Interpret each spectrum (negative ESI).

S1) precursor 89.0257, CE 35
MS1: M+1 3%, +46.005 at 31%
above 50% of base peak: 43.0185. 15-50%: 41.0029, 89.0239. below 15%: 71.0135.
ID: The ion is C3H5O3-. Confidence 0.92. Retention time: 5.0 min.
Peak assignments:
41.0029 C2HO- (CH4O2 lost)
43.0185 C2H3O- (CH2O2 lost)
89.0239 C3H5O3- precursor

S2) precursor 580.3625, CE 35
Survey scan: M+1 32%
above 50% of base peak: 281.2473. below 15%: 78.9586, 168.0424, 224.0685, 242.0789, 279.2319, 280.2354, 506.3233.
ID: The ion is C28H55NO9P-. Class: Glycerophospholipids. Confidence 1.00. Retention time: 5.0 min.
Peak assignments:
224.0685 C7H15NO5P-
281.2473 C18H33O2-
506.3233 C25H49NO7P- (C3H6O2 lost)

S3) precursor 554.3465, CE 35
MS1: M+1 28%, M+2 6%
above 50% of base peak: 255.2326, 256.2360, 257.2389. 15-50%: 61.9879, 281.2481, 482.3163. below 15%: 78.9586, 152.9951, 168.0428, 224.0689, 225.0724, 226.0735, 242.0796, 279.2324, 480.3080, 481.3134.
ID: The ion is C26H53NO9P-. Class: Glycerophospholipids. Confidence 0.95. Retention time: 5.0 min.
Peak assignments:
78.9586 O3P-
152.9951 C3H6O5P-
168.0428 C4H11NO4P-
224.0689 C7H15NO5P-
255.2326 C16H31O2-
279.2324 C18H31O2-
281.2481 C18H33O2-

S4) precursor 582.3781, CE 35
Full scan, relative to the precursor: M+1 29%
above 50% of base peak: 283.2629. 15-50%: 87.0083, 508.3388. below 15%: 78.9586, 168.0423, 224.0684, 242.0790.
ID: C26H54NO7P, [M+CH3COO]-: LPC 18:0 or an isomer (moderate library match). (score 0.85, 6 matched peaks). Retention time: 5.0 min.
Peak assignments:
78.9586 O3P-
168.0423 C4H11NO4P-
224.0684 C7H15NO5P-
242.0790 C7H17NO6P-
283.2629 C18H35O2-

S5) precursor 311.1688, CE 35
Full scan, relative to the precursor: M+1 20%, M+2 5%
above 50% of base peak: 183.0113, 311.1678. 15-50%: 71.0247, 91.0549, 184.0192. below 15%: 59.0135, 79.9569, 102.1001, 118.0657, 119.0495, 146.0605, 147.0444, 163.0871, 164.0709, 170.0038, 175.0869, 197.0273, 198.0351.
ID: Ion C17H27O3S-, likely [M-H]- of C17H28O3S; structure open. Class: Benzene and substituted derivatives. Confidence 1.00. Retention time: 5.0 min.
Structure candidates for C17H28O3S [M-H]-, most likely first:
0.04 4-undecan-6-ylbenzenesulfonic acid, CCCCCC(CCCCC)c1ccc(S(=O)(=O)O)cc1
0.04 4-undecan-2-ylbenzenesulfonic acid, CCCCCCCCCC(C)c1ccc(S(=O)(=O)O)cc1
0.03 4-undecan-3-ylbenzenesulfonic acid, CCCCCCCCC(CC)c1ccc(S(=O)(=O)O)cc1
0.03 C11-LAS, CCCCCCC(CCCC)c1ccc(S(=O)(=O)O)cc1
0.86 not listed
Peak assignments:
59.0135 C2H3O2-
91.0549 C7H7-
147.0444 C9H7O2-
183.0113 C8H7O3S-
184.0192 C8H8O3S-•
197.0273 C9H9O3S-
311.1678 C17H27O3S- precursor

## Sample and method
Organism: Homo sapiens
Instrument: Thermo Orbitrap Fusion Lumos Tribrid
This injection: material: bone marrow serum; treatment: CD19 CAR T cell therapy; time: day 28 after CAR T infusion; clinical group: leukemia, long-term responder to CD19 CAR T therapy; method: HILIC negative; outcome: Long-term responders
Data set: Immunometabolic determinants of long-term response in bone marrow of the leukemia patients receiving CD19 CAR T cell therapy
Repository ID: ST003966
